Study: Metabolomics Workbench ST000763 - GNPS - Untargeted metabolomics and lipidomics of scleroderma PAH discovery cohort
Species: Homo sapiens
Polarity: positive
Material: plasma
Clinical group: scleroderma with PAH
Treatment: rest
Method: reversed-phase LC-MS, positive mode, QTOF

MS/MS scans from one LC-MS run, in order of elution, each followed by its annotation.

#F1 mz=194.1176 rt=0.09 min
1) 194.1173: 100 [C11H16NO2+ (precursor)]
2) 135.0454: 58 [C8H7O2+ (loss of C3H9N)]
3) 107.0502: 17 [C7H7O+ (loss of C4H9NO)]
4) 77.0407: 7
5) 177.0399: 4
6) 79.0574: 4
7) 51.0281: 3
8) 59.0677: 2
9) 107.0620: 2
ID: Ion formula C11H16NO2+; adduct and structure open.

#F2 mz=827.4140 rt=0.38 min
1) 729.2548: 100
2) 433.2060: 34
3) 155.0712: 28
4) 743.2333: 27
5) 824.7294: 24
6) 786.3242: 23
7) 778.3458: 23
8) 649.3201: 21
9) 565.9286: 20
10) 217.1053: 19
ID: No annotation.

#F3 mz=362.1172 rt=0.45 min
1) 362.1170: 100 [C17H20N3O4S+ (precursor)]
2) 298.1557: 16 [C17H20N3O2+ (loss of O2S)]
3) 150.0912: 15 [C9H12NO+]
4) 149.0710: 10 [C8H9N2O+]
5) 168.1019: 6 [C9H14NO2+]
6) 195.0226: 6
7) 120.0818: 6 [C8H10N+]
8) 214.0519: 5
9) 166.0869: 4 [C9H12NO2+]
10) 136.0757: 4 [C8H10NO+]
ID: [M+H]+ of C17H19N3O4S. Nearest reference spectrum Omeprazole sulfone, COc1ccc2[nH]c(S(=O)(=O)Cc3ncc(C)c(OC)c3C)nc2c1; the fit is partial, so an isomer is as likely. (Benzimidazoles)

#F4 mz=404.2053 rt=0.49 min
1) 387.1806: 100 [C22H27O6+ (loss of NH3)]
2) 105.0709: 45 [C8H9+]
3) 121.0651: 33 [C8H9O+]
4) 404.2077: 29 [C22H30NO6+ (precursor)]
5) 267.1226: 18 [C14H19O5+]
6) 147.0646: 8 [C6H11O4+]
7) 129.0544: 6 [C6H9O3+]
8) 93.0711: 5 [C7H9+]
9) 369.1696: 5 [C22H25O5+ (loss of H2O + NH3)]
10) 281.1015: 4 [C14H17O6+]
ID: Ion C22H30NO6+, likely [M+NH4]+ of C22H26O6; structure open.
Structure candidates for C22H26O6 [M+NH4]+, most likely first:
0.47 Cc1ccc(C2OC3COC(c4ccc(C)cc4)OC3C(C(O)CO)O2)cc1
0.06 Cc1cccc(C2OC3COC(c4cccc(C)c4)OC3C(C(O)CO)O2)c1
0.05 Cc1ccccc1C1OC2COC(c3ccccc3C)OC2C(C(O)CO)O1
0.04 Cc1ccc(C2OCC(C3OC(c4ccc(C)cc4)OC3C(O)CO)O2)cc1
0.38 other

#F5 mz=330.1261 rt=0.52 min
1) 330.1273: 100 [C17H20N3O2S+ (precursor)]
2) 182.0631: 28 [C9H12NOS+]
3) 150.0922: 13 [C9H12NO+]
4) 149.0707: 13 [C8H9N2O+]
5) 297.1479: 11 [C17H19N3O2+•]
6) 120.0809: 8 [C8H10N+]
7) 149.0247: 8
8) 295.2261: 8
9) 277.2166: 6
10) 136.0788: 5 [C5H14NOS+]
ID: Formula C17H19N3O2S, ion [M+H]+. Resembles Ufiprazole (Cc1c(CSc2nc3ccc(OC)cc3[nH]2)ncc(C)c1OC) but not peak for peak; possibly an isomer.

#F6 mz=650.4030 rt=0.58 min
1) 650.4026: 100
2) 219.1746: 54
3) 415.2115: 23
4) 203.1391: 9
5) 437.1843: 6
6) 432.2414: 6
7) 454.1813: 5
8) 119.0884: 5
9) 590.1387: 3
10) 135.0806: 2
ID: Unknown.

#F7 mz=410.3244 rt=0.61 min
1) 357.2778: 100 [C24H37O2+ (loss of 2 H2O + NH3)]
2) 410.3251: 24 [C24H44NO4+ (precursor)]
3) 375.2905: 11 [C24H39O3+ (loss of H2O + NH3)]
4) 339.2667: 8 [C24H35O+ (loss of H9NO3)]
5) 393.3007: 5 [C24H41O4+ (loss of NH3)]
6) 247.1706: 3
7) 215.1783: 3
8) 229.1927: 3
9) 321.2609: 3
10) 275.2057: 3
ID: ChenoDeoxyCholic acid, CC(CCC(=O)O)C1CCC2C3C(O)CC4CC(O)CCC4(C)C3CCC12C or a close isomer (C24H40O4, [M+NH4]+). Likely class: Steroids and steroid derivatives.
Structure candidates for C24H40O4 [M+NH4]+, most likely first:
0.30 Deoxycholic acid, CC(CCC(=O)O)C1CCC2C3CCC4CC(O)CCC4(C)C3CC(O)C12C
0.11 ChenoDeoxyCholic acid, CC(CCC(=O)O)C1CCC2C3C(O)CC4CC(O)CCC4(C)C3CCC12C
0.09 Hyodeoxycholic acid, CC(CCC(=O)O)C1CCC2C3CC(O)C4CC(O)CCC4(C)C3CCC12C
0.05 11beta,12beta-Dihydroxy-5beta-cholan-24-oic Acid, CC(CCC(=O)O)C1CCC2C3CCC4CCCCC4(C)C3C(O)C(O)C12C
0.05 CC(CCC(=O)O)C1CCC2C3CCC4CC(O)CCC4(C)C3C(O)CC12C
0.40 other

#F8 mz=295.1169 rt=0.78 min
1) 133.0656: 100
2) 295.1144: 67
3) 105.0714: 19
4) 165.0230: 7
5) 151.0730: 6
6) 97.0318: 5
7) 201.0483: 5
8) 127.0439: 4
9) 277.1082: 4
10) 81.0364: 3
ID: Unassigned.

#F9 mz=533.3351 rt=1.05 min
1) 267.1718: 100 [C12H28O4P+]
2) 533.3364: 72 [C24H55O8P2+ (precursor)]
3) 98.9849: 53 [H4O4P+]
4) 211.1089: 48 [C8H20O4P+]
5) 155.0464: 39 [C4H12O4P+]
ID: Ion formula C24H55O8P2+; adduct and structure open. Likely class: Organic phosphoric acids and derivatives.

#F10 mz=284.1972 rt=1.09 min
1) 98.9852: 100 [H4O4P+]
2) 267.1716: 64 [C12H28O4P+ (loss of NH3)]
3) 211.1095: 31 [C8H20O4P+ (*OP(=O)(OCCCC)OCCCC)]
4) 155.0468: 29 [C4H12O4P+]
5) 80.9748: 5 [H2O3P+]
ID: [M+NH4]+ of C12H27O4P: Tributyl phosphate, CCCCOP(=O)(OCCCC)OCCCC.
Structure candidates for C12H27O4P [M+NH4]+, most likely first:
0.96 Tributyl phosphate, CCCCOP(=O)(OCCCC)OCCCC
0.04 other

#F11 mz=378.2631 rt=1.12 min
1) 100.1130: 100 [C6H14N+]
2) 378.2632: 51 [C22H36NO4+ (precursor)]
3) 185.0814: 14 [C9H13O4+]
4) 83.0864: 12 [C6H11+]
5) 279.0931: 12
6) 129.0181: 11 [C5H5O4+]
7) 361.2228: 10
8) 259.1540: 10
9) 55.0575: 3
10) 201.0444: 2
ID: Ion C22H36NO4+, likely [M+H]+ of C22H35NO4; structure open. Likely class: Benzene and substituted derivatives.

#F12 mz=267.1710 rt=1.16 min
1) 98.9854: 100 [H4O4P+]
2) 267.1729: 17 [C12H28O4P+ (precursor)]
3) 155.0471: 15 [C4H12O4P+]
4) 211.1098: 15 [C8H20O4P+ (*OP(=O)(OCCCC)OCCCC)]
5) 80.9754: 7
ID: [M+H]+ of C12H27O4P: Tributyl phosphate, CCCCOP(=O)(OCCCC)OCCCC. Likely class: Organic phosphoric acids and derivatives.
Structure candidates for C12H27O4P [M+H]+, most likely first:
0.92 Tributyl phosphate, CCCCOP(=O)(OCCCC)OCCCC
0.08 other

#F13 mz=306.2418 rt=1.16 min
1) 219.1742: 100 [C15H23O+ (loss of C4H9NO)]
2) 306.2448: 15 [C19H32NO2+ (precursor)]
3) 203.1422: 15 [C14H19O+]
4) 161.1337: 3
5) 133.1005: 2
ID: Ion formula C19H32NO2+; adduct and structure open. Likely class: Benzene and substituted derivatives.

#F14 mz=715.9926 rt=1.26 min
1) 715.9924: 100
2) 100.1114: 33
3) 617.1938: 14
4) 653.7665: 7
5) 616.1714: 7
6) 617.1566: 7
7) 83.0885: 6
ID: Not annotated.

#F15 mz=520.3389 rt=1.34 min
1) 520.3391: 100 [C26H51NO7P+ (precursor)]
2) 184.0732: 45 [C5H15NO4P+]
3) 502.3297: 23 [C26H49NO6P+ (loss of H2O)]
4) 104.1079: 11 [C5H14NO+]
5) 124.9999: 4 [C2H6O4P+]
6) 337.2732: 2 [C21H37O3+]
7) 86.0979: 2
8) 258.1102: 2
9) 443.2573: 2
10) 518.6841: 1
ID: Lipid: LPC 18:2 (C26H50NO7P, [M+H]+). The chain is known only by its carbons and double bonds.

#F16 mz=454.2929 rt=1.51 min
1) 454.2950: 100 [C21H45NO7P+ (precursor)]
2) 100.1125: 56 [C6H14N+]
3) 313.2727: 42 [C19H37O3+]
4) 437.3564: 7
5) 83.0890: 5
6) 436.2884: 4
7) 419.3402: 2
8) 287.1710: 2
9) 401.3363: 2
10) 283.1799: 1
ID: [M+H]+ of LPE 16:0, C21H44NO7P (rule-based lipid annotation). The spectrum gives chain length, not branching or attachment site.

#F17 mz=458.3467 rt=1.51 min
1) 458.3463: 100 [C25H48NO6+ (precursor)]
2) 441.3205: 71 [C25H45O6+ (loss of NH3)]
3) 315.1787: 31 [C16H27O6+]
4) 165.0911: 10 [C10H13O2+]
5) 133.0867: 8
6) 119.0853: 7 [C9H11+]
7) 121.0650: 6 [C8H9O+]
8) 247.2082: 6
9) 291.2272: 6
10) 441.2303: 6
ID: Ion C25H48NO6+, likely [M+NH4]+ of C25H44O6; structure open. Likely class: Benzene and substituted derivatives.
Structure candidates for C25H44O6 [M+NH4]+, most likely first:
0.50 CCCCCCC(C)(C)c1ccc(OCCOCCOCCOCCOCCO)cc1
0.06 CCCCCCCCCc1ccc(OCCOCCOCCOCCOCCO)cc1
0.04 CCC(C)CCC(CC)c1ccc(OCCOCCOCCOCCOCCO)cc1
0.04 CCCCCC(C)(CC)c1ccc(OCCOCCOCCOCCOCCO)cc1
0.36 other

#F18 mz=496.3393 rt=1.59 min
1) 496.3391: 100 [C24H51NO7P+ (precursor)]
2) 184.0736: 55 [C5H15NO4P+]
3) 478.3297: 26 [C24H49NO6P+ (loss of H2O)]
4) 104.1083: 13 [C5H14NO+]
5) 313.2749: 4 [C19H37O3+]
6) 125.0002: 4 [C2H6O4P+]
7) 86.0977: 3 [C5H12N+]
8) 258.1111: 2
9) 419.2569: 2
10) 494.7611: 2
ID: Fragments are those of a lysophosphatidylcholine. Mass fits LPC 16:0, C24H50NO7P, as [M+H]+. The spectrum gives chain length, not branching or attachment site.

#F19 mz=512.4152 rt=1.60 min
1) 512.4159: 100 [C26H58NO8+ (precursor)]
2) 327.2014: 53 [C14H31O8+]
3) 133.0857: 13 [C6H13O3+]
4) 495.3881: 13 [C26H55O8+ (loss of NH3)]
5) 89.0609: 7 [C4H9O2+]
6) 177.1125: 6 [C8H17O4+]
7) 283.1755: 2
8) 221.1386: 2
9) 239.1493: 2
ID: Ion C26H58NO8+, likely [M+NH4]+ of C26H54O8; structure open. Likely class: Organooxygen compounds.
Structure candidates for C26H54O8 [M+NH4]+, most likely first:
0.18 Dodecylheptaglycol, CCCCCCCCCCCCOCCOCCOCCOCCOCCOCCOCCO
0.07 CCCCCCCCCCC(C)OCCOCCOCCOCCOCCOCCOCCO (in silico)
0.06 CCCCCCCC(CCCC)OCCOCCOCCOCCOCCOCCOCCO
0.69 other

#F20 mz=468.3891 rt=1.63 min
1) 468.3899: 100 [C24H54NO7+ (precursor)]
2) 283.1755: 68 [C12H27O7+]
3) 451.3607: 22 [C24H51O7+ (loss of NH3)]
4) 133.0858: 14
5) 89.0612: 8
6) 177.1105: 8
7) 239.1446: 3
8) 195.1231: 3 [C8H19O5+]
9) 221.1381: 2
10) 265.1675: 1
ID: Ion C24H54NO7+, likely [M+NH4]+ of C24H50O7; structure open. Likely class: Organooxygen compounds.
Structure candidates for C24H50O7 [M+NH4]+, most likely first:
0.45 Hexaethylene glycol monododecyl ether, CCCCCCCCCCCCOCCOCCOCCOCCOCCOCCO
0.04 CCCCCCCCCCC(C)OCCOCCOCCOCCOCCOCCO (in silico)
0.03 CCCCCCCC(CCCC)OCCOCCOCCOCCOCCOCCO
0.48 other

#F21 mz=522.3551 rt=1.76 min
1) 522.3553: 100 [C26H53NO7P+ (precursor)]
2) 184.0739: 41 [C5H15NO4P+]
3) 504.3461: 22 [C26H51NO6P+ (loss of H2O)]
4) 104.1084: 10
5) 339.2907: 3 [C21H39O3+]
6) 125.0007: 3 [C2H6O4P+]
7) 86.0982: 2
8) 258.1111: 2
9) 445.2712: 1
10) 520.6989: 1
ID: lysophosphatidylcholine; LPC 18:1; C26H52NO7P; [M+H]+.

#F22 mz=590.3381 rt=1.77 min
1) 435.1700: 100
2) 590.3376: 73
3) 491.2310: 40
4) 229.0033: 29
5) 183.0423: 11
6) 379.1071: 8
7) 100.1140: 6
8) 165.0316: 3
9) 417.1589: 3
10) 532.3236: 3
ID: No annotation.

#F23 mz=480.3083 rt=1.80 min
1) 480.3079: 100 [C23H47NO7P+ (precursor)]
2) 339.2909: 79 [C21H39O3+]
3) 462.2986: 29 [C23H45NO6P+ (loss of H2O)]
4) 184.0732: 9 [C5H15NO4P+]
5) 104.1074: 9 [C5H14NO+]
6) 240.0993: 9 [C8H19NO5P+]
7) 124.9994: 7 [C2H6O4P+]
8) 181.0236: 6
9) 265.2488: 6
10) 478.7795: 4
ID: Ion formula C23H47NO7P+; adduct and structure open. Likely class: Glycerophospholipids.

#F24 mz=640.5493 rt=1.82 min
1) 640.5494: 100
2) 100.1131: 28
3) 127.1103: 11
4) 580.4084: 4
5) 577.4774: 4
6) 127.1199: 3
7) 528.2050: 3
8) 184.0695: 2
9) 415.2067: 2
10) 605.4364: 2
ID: Unknown.

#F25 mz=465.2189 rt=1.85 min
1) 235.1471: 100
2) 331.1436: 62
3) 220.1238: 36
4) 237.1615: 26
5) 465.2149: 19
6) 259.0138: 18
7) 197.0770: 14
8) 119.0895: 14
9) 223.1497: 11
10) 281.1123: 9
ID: Not annotated.

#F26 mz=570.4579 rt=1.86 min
1) 570.4561: 100 [C29H64NO9+ (precursor)]
2) 371.2281: 48 [C16H35O9+]
3) 133.0863: 11 [C6H13O3+]
4) 177.1120: 7 [C8H17O4+]
5) 553.4303: 7 [C29H61O9+ (loss of NH3)]
6) 89.0613: 6
7) 511.2794: 3
8) 327.2016: 2 [C14H31O8+]
9) 512.3629: 2
10) 283.1758: 2 [C12H27O7+]
ID: Ion C29H64NO9+, likely [M+NH4]+ of C29H60O9; structure open. Likely class: Organooxygen compounds.
Structure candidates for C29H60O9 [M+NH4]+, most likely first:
0.23 CCCCCCCCCCCC(C)OCCOCCOCCOCCOCCOCCOCCOCCO
0.06 CCCCCCCCCCCCCOCCOCCOCCOCCOCCOCCOCCOCCO
0.03 CCCCCCC(CCCCCC)OCCOCCOCCOCCOCCOCCOCCOCCO (in silico)
0.68 other

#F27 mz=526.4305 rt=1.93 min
1) 526.4317: 100 [C27H60NO8+ (precursor)]
2) 327.2028: 61 [C14H31O8+]
3) 133.0865: 16
4) 509.4036: 12 [C27H57O8+ (loss of NH3)]
5) 89.0606: 9
6) 177.1125: 7
7) 509.1862: 5
8) 283.1749: 3 [C12H27O7+]
9) 453.1229: 2
10) 221.1385: 2
ID: Ion C27H60NO8+, likely [M+NH4]+ of C27H56O8; structure open. Likely class: Organooxygen compounds.

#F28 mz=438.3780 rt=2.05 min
1) 239.1495: 100 [C10H23O6+]
2) 438.3792: 86 [C23H52NO6+ (precursor)]
3) 421.3529: 48 [C23H49O6+ (loss of NH3)]
4) 133.0866: 22
5) 89.0604: 16
6) 177.1129: 6
7) 195.1235: 4 [C8H19O5+]
8) 151.0957: 2
ID: Ion C23H52NO6+, likely [M+NH4]+ of C23H48O6; structure open.
Structure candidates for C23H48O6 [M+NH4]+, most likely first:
0.20 2-[2-[2-[2-(2-tridecoxyethoxy)ethoxy]ethoxy]ethoxy]ethanol, CCCCCCCCCCCCCOCCOCCOCCOCCOCCO
0.08 CCCCCCCCCCCC(C)OCCOCCOCCOCCOCCO (in silico)
0.03 CC(C)CC(C)CCCC(C)CCOCCOCCOCCOCCOCCO
0.69 other

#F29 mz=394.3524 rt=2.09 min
1) 195.1223: 100 [C8H19O5+]
2) 377.3259: 66 [C21H45O5+ (loss of NH3)]
3) 394.3535: 43 [C21H48NO5+ (precursor)]
4) 133.0850: 17
5) 89.0607: 17
6) 177.1114: 5
7) 151.0971: 3
ID: Ion C21H48NO5+, likely [M+NH4]+ of C21H44O5; structure open. Likely class: Organooxygen compounds.
Structure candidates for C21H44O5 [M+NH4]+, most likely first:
0.26 2-[2-[2-(2-tridecoxyethoxy)ethoxy]ethoxy]ethanol, CCCCCCCCCCCCCOCCOCCOCCOCCO
0.03 2-[2-[2-[2-(11-methyldodecoxy)ethoxy]ethoxy]ethoxy]ethanol, CC(C)CCCCCCCCCCOCCOCCOCCOCCO
0.71 other

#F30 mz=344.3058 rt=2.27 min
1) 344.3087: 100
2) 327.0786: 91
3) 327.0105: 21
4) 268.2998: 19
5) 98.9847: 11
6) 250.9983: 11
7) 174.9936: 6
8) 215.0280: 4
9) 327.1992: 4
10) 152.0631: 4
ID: Unknown.

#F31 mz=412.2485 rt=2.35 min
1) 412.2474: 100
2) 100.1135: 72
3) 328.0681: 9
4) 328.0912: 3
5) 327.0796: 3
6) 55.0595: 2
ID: Unassigned.

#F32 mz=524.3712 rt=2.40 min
1) 524.3698: 100 [C26H55NO7P+ (precursor)]
2) 184.0735: 45 [C5H15NO4P+]
3) 506.3608: 31 [C26H53NO6P+ (loss of H2O)]
4) 104.1078: 13 [C5H14NO+]
5) 341.3055: 5 [C21H41O3+]
6) 125.0004: 4 [C2H6O4P+]
7) 86.0977: 3 [C5H12N+]
8) 258.1104: 2 [C8H21NO6P+]
9) 447.2862: 2 [C23H44O6P+ (loss of C3H11NO)]
10) 522.7048: 2
ID: [M+H]+ of LPC 18:0, C26H54NO7P (rule-based lipid annotation).

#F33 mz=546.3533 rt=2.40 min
1) 487.2786: 100 [C23H45NaO7P+ (loss of C3H9N)]
2) 546.3524: 96 [C26H54NNaO7P+ (precursor)]
3) 104.1077: 14 [C5H14NO+]
4) 341.3052: 12 [C21H41O3+]
5) 146.9818: 7 [C2H5NaO4P+]
6) 443.2541: 3 [C21H41NaO6P+]
ID: LPC 18:0, C26H54NO7P, [M+Na]+ (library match). (lysophosphatidylcholine)

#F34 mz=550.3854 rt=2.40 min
1) 550.3854: 100 [C28H57NO7P+ (precursor)]
2) 533.2821: 25
3) 184.0734: 15 [C5H15NO4P+]
4) 532.3763: 6 [C28H55NO6P+ (loss of H2O)]
5) 119.0861: 6 [C9H11+]
6) 491.2843: 5
7) 104.1078: 4 [C5H14NO+]
8) 487.2643: 3
9) 133.0674: 2
10) 398.2034: 2
ID: [M+H]+ of LPC 20:1, C28H56NO7P (rule-based lipid annotation).

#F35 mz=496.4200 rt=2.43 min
1) 496.4210: 100 [C26H58NO7+ (precursor)]
2) 283.1758: 65 [C12H27O7+]
3) 479.3944: 18 [C26H55O7+ (loss of NH3)]
4) 133.0862: 13
5) 177.1120: 8
6) 89.0617: 8
7) 239.1483: 3 [C10H23O6+]
8) 184.0734: 2
ID: Ion C26H58NO7+, likely [M+NH4]+ of C26H54O7; structure open. Likely class: Organooxygen compounds.
Structure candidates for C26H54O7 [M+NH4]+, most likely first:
0.30 3,6,9,12,15,18-Hexaoxadotriacontan-1-ol, CCCCCCCCCCCCCCOCCOCCOCCOCCOCCOCCO
0.07 CCCCCCCCCCCCC(C)OCCOCCOCCOCCOCCOCCO (in silico)
0.63 other

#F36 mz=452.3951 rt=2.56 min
1) 452.3949: 100 [C24H54NO6+ (precursor)]
2) 239.1492: 90 [C10H23O6+]
3) 435.3690: 45 [C24H51O6+ (loss of NH3)]
4) 133.0863: 19
5) 89.0614: 14
6) 177.1127: 6
7) 195.1238: 3
8) 151.0968: 3
9) 392.1932: 3
ID: Ion C24H54NO6+, likely [M+NH4]+ of C24H50O6; structure open. Likely class: Organooxygen compounds.
Structure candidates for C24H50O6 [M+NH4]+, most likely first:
0.43 CCCCCCCCCCCCCCOCCOCCOCCOCCOCCO
0.05 CCCCCCCCCCCCC(C)OCCOCCOCCOCCOCCO (in silico)
0.52 other

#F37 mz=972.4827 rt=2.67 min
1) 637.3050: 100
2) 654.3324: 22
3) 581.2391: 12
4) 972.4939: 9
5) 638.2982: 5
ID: No confident match or formula.

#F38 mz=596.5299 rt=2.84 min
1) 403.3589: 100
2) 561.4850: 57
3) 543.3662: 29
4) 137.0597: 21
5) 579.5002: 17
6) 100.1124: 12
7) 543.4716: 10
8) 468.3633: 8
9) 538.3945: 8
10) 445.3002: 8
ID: No confident match or formula.
